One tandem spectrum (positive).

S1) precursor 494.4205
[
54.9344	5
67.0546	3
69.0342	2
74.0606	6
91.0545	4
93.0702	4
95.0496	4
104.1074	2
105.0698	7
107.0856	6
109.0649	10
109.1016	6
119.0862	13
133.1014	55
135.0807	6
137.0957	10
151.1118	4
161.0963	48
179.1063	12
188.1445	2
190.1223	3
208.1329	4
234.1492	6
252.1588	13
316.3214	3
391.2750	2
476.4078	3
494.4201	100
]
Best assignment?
Ion formula probably C30H56NO4+. RT 9.6 min.
Peak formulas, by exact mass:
494.4201 C30H56NO4+ (precursor)
316.3214 C19H42NO2+
234.1492 C14H20NO2+
161.0963 C11H13O+
151.1118 C10H15O+
137.0957 C9H13O+
135.0807 C9H11O+
133.1014 C10H13+
119.0862 C9H11+
109.1016 C8H13+
109.0649 C7H9O+
107.0856 C8H11+
105.0698 C8H9+
95.0496 C6H7O+
93.0702 C7H9+
91.0545 C7H7+
74.0606 C3H8NO+
69.0342 C4H5O+
67.0546 C5H7+

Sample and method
Organism: Desmarestia viridis
Mass spectrometer: Q Exactive HF
Preparation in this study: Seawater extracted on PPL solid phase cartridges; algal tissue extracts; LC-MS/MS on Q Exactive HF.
Setting: kelp forest site 2
Material: algal tissue extract
Data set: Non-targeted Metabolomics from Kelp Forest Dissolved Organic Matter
